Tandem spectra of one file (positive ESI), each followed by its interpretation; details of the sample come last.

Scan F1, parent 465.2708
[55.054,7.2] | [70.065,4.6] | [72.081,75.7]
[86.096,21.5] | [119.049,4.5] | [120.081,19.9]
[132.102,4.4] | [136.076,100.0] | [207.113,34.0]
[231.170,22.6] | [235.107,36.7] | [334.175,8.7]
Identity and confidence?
C23H37N4O6+; most likely C23H36N4O6 as [M+H]+. No structure assigned. Elutes at 244 s.
Peak formulas, by exact mass: m/z 55.054 C4H7+; m/z 70.065 C4H8N+; m/z 72.081 C4H10N+; m/z 86.096 C5H12N+; m/z 119.049 C8H7O+; m/z 120.081 C8H10N+; m/z 132.102 C6H14NO2+; m/z 136.076 C8H10NO+; m/z 207.113 C11H15N2O2+; m/z 231.170 C11H23N2O3+; m/z 235.107 C12H15N2O3+; m/z 334.175 C17H24N3O4+

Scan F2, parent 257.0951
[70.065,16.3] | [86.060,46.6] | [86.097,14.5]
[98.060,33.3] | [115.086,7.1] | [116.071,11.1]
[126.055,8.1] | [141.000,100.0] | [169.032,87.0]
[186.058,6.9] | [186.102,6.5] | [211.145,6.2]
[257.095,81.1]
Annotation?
Composition C11H17N2O3S+; not identified further. Elutes at 247 s.
Peak formulas, by exact mass: m/z 70.065 C4H8N+; m/z 86.060 C4H8NO+; m/z 86.097 C5H12N+; m/z 98.060 C5H8NO+; m/z 115.086 C5H11N2O+; m/z 116.071 C5H10NO2+; m/z 126.055 C6H8NO2+; m/z 141.000 C6H5O2S+; m/z 169.032 C8H9O2S+; m/z 186.058 C8H12NO2S+; m/z 257.095 C11H17N2O3S+ (precursor)

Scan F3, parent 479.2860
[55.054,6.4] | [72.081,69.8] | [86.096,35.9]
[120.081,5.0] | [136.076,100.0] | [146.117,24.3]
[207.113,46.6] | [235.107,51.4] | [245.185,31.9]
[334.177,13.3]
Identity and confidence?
C24H39N4O6+; most likely C24H38N4O6 as [M+H]+. No structure assigned. Likely class: Polypeptides. Elutes at 277 s.
Peak formulas, by exact mass: m/z 55.054 C4H7+; m/z 72.081 C4H10N+; m/z 86.096 C5H12N+; m/z 120.081 C8H10N+; m/z 136.076 C8H10NO+; m/z 146.117 C7H16NO2+; m/z 207.113 C11H15N2O2+; m/z 235.107 C12H15N2O3+; m/z 245.185 C12H25N2O3+; m/z 334.177 C17H24N3O4+

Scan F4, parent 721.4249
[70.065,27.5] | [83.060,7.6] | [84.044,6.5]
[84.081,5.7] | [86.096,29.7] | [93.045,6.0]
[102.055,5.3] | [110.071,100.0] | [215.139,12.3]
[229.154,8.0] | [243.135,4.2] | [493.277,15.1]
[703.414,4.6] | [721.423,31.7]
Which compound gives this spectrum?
C34H57N8O9+; most likely C34H56N8O9 as [M+H]+. No structure assigned. Likely class: Polypeptides. Elutes at 242 s.
Peak formulas, by exact mass: m/z 70.065 C4H8N+; m/z 83.060 C4H7N2+; m/z 84.044 C4H6NO+; m/z 84.081 C5H10N+; m/z 86.096 C5H12N+; m/z 93.045 C5H5N2+; m/z 102.055 C4H8NO2+; m/z 110.071 C5H8N3+; m/z 215.139 C10H19N2O3+; m/z 229.154 C11H21N2O3+; m/z 493.277 C23H37N6O6+; m/z 703.414 C34H55N8O8+; m/z 721.423 C34H57N8O9+ (precursor)

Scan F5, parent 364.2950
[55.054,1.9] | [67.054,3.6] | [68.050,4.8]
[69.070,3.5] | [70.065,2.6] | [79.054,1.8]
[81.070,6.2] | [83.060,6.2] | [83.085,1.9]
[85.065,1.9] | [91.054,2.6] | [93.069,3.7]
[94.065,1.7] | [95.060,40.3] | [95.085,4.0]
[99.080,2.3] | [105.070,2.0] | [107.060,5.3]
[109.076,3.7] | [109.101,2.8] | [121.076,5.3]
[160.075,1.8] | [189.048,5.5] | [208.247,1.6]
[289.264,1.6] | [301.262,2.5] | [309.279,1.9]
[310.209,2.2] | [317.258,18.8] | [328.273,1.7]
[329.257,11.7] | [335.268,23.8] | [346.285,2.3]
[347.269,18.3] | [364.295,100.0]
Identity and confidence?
Composition C21H38N3O2+; not identified further. Elutes at 293 s.
Peak formulas, by exact mass: m/z 55.054 C4H7+; m/z 67.054 C5H7+; m/z 68.050 C4H6N+; m/z 69.070 C5H9+; m/z 70.065 C4H8N+; m/z 79.054 C6H7+; m/z 81.070 C6H9+; m/z 83.060 C4H7N2+; m/z 83.085 C6H11+; m/z 91.054 C7H7+; m/z 93.069 C7H9+; m/z 94.065 C6H8N+; m/z 95.060 C5H7N2+; m/z 95.085 C7H11+; m/z 99.080 C6H11O+; m/z 105.070 C8H9+; m/z 107.060 C6H7N2+; m/z 109.076 C6H9N2+; m/z 109.101 C8H13+; m/z 121.076 C7H9N2+; m/z 160.075 C10H10NO+; m/z 289.264 C19H33N2+; m/z 301.262 C20H33N2+; m/z 309.279 C20H37O2+; m/z 317.258 C20H33N2O+; m/z 328.273 C21H34N3+; m/z 329.257 C21H33N2O+; m/z 335.268 C20H35N2O2+; m/z 346.285 C21H36N3O+; m/z 347.269 C21H35N2O2+; m/z 364.295 C21H38N3O2+ (precursor)

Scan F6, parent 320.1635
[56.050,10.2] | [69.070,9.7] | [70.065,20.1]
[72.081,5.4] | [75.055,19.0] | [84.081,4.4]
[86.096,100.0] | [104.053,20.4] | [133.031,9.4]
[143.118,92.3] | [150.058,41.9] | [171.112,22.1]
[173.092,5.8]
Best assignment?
C13H26N3O4S+; most likely C13H25N3O4S as [M+H]+. No structure assigned. Elutes at 215 s.
Candidates for C13H25N3O4S [M+H]+, with the chance of each: 18% Gly-Ile-Met, CCC(C)C(NC(=O)CN)C(=O)NC(CCSC)C(=O)O; 82% something else
Peak formulas, by exact mass: m/z 56.050 C3H6N+; m/z 69.070 C5H9+; m/z 70.065 C4H8N+; m/z 72.081 C4H10N+; m/z 75.055 C2H7N2O+; m/z 84.081 C5H10N+; m/z 86.096 C5H12N+; m/z 104.053 C4H10NS+; m/z 133.031 C5H9O2S+; m/z 143.118 C7H15N2O+; m/z 150.058 C5H12NO2S+; m/z 171.112 C8H15N2O2+; m/z 173.092 C7H13N2O3+

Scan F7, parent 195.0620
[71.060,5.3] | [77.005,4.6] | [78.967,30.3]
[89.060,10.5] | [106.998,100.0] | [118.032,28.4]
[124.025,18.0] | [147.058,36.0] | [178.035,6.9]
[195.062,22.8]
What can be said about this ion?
C6H15N2OS2+; most likely C6H14N2OS2 as [M+H]+. No structure assigned. Elutes at 260 s.
Peak formulas, by exact mass: m/z 71.060 C3H7N2+; m/z 77.005 C2H5OS+; m/z 78.967 CH3S2+; m/z 106.998 C3H7S2+; m/z 118.032 C4H8NOS+; m/z 124.025 C3H10NS2+; m/z 147.058 C5H11N2OS+; m/z 178.035 C6H12NOS2+; m/z 195.062 C6H15N2OS2+ (precursor)

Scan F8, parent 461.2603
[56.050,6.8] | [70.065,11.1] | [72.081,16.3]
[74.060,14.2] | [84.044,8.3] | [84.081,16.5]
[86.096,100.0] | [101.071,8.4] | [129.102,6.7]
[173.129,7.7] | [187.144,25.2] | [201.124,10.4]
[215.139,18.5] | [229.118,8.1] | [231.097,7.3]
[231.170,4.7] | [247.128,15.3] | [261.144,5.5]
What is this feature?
C20H37N4O8+; most likely C20H36N4O8 as [M+H]+. No structure assigned. Likely class: Polypeptides. Elutes at 228 s.
Peak formulas, by exact mass: m/z 56.050 C3H6N+; m/z 70.065 C4H8N+; m/z 72.081 C4H10N+; m/z 74.060 C3H8NO+; m/z 84.044 C4H6NO+; m/z 84.081 C5H10N+; m/z 86.096 C5H12N+; m/z 101.071 C4H9N2O+; m/z 129.102 C6H13N2O+; m/z 173.129 C8H17N2O2+; m/z 187.144 C9H19N2O2+; m/z 201.124 C9H17N2O3+; m/z 215.139 C10H19N2O3+; m/z 229.118 C10H17N2O4+; m/z 231.097 C9H15N2O5+; m/z 231.170 C11H23N2O3+; m/z 247.128 C10H19N2O5+; m/z 261.144 C11H21N2O5+

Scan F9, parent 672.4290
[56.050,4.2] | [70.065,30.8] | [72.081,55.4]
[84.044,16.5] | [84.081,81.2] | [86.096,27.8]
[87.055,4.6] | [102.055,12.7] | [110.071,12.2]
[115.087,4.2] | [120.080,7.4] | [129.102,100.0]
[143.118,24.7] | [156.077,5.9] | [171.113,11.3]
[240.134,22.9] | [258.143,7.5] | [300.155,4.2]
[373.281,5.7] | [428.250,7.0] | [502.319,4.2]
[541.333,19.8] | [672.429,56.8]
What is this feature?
C31H58N7O9+; most likely C31H57N7O9 as [M+H]+. No structure assigned. Elutes at 233 s.
Peak formulas, by exact mass: m/z 56.050 C3H6N+; m/z 70.065 C4H8N+; m/z 72.081 C4H10N+; m/z 84.044 C4H6NO+; m/z 84.081 C5H10N+; m/z 86.096 C5H12N+; m/z 87.055 C3H7N2O+; m/z 102.055 C4H8NO2+; m/z 110.071 C5H8N3+; m/z 115.087 C5H11N2O+; m/z 120.080 C8H10N+; m/z 129.102 C6H13N2O+; m/z 143.118 C7H15N2O+; m/z 156.077 C6H10N3O2+; m/z 171.113 C8H15N2O2+; m/z 240.134 C11H18N3O3+; m/z 300.155 C13H22N3O5+; m/z 373.281 C18H37N4O4+; m/z 428.250 C19H34N5O6+; m/z 502.319 C18H44N7O9+; m/z 541.333 C25H45N6O7+; m/z 672.429 C31H58N7O9+ (precursor)

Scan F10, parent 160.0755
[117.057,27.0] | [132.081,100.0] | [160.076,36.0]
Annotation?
C10H10NO+; most likely C10H9NO as [M+H]+. No structure assigned. Likely class: Indoles and derivatives. Elutes at 294 s.
Candidates for C10H9NO [M+H]+, with the chance of each: 24% 1-Methyl-1H-indole-3-carbaldehyde, Cn1cc(C=O)c2ccccc21; 4% 1-methylindole-2-carbaldehyde, Cn1c(C=O)cc2ccccc21; 72% something else
Peak formulas, by exact mass: m/z 117.057 C8H7N+•; m/z 132.081 C9H10N+; m/z 160.076 C10H10NO+ (precursor)

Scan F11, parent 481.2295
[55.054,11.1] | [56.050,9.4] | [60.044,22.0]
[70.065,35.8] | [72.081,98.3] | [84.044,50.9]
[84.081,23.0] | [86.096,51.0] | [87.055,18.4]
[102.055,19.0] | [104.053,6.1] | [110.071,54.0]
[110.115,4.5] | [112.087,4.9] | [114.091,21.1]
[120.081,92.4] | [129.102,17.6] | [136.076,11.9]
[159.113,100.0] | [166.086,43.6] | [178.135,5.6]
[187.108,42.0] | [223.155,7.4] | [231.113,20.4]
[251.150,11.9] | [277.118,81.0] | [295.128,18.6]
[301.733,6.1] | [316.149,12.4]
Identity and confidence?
C22H33N4O8+; most likely C22H32N4O8 as [M+H]+. No structure assigned. Likely class: Polypeptides. Elutes at 235 s.
Candidates for C22H32N4O8 [M+H]+, with the chance of each: 22% CC(C)C(NC(=O)C(N)CO)C(=O)NC(CCC(=O)O)C(=O)NC(Cc1ccccc1)C(=O)O (in silico); 78% something else
Peak formulas, by exact mass: m/z 55.054 C4H7+; m/z 56.050 C3H6N+; m/z 60.044 C2H6NO+; m/z 70.065 C4H8N+; m/z 72.081 C4H10N+; m/z 84.044 C4H6NO+; m/z 84.081 C5H10N+; m/z 86.096 C5H12N+; m/z 87.055 C3H7N2O+; m/z 102.055 C4H8NO2+; m/z 110.071 C5H8N3+; m/z 112.087 C5H10N3+; m/z 114.091 C6H12NO+; m/z 120.081 C8H10N+; m/z 129.102 C6H13N2O+; m/z 136.076 C8H10NO+; m/z 159.113 C7H15N2O2+; m/z 166.086 C9H12NO2+; m/z 187.108 C8H15N2O3+; m/z 231.113 C13H15N2O2+; m/z 251.150 C12H19N4O2+; m/z 277.118 C14H17N2O4+; m/z 295.128 C14H19N2O5+; m/z 316.149 C13H22N3O6+

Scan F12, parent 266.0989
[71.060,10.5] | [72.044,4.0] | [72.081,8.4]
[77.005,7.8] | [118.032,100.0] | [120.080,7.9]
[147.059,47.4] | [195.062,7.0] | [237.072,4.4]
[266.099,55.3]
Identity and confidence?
C9H20N3O2S2+; most likely C9H19N3O2S2 as [M+H]+. No structure assigned. Elutes at 230 s.
Candidates for C9H19N3O2S2 [M+H]+, with the chance of each: 21% CC(=O)NCCSSCCNC(=O)CCN (in silico); 79% something else
Peak formulas, by exact mass: m/z 71.060 C3H7N2+; m/z 72.044 C3H6NO+; m/z 72.081 C4H10N+; m/z 77.005 C2H5OS+; m/z 118.032 C4H8NOS+; m/z 120.080 C8H10N+; m/z 147.059 C5H11N2OS+; m/z 195.062 C6H15N2OS2+; m/z 237.072 C8H17N2O2S2+; m/z 266.099 C9H20N3O2S2+ (precursor)

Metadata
Species: Mus musculus
Instrument: Q Exactive
This injection: genotype: heterozygous Baat knockout; material: feces; extract: 70% methanol
Dataset: BAAT knockout mouse metabolome
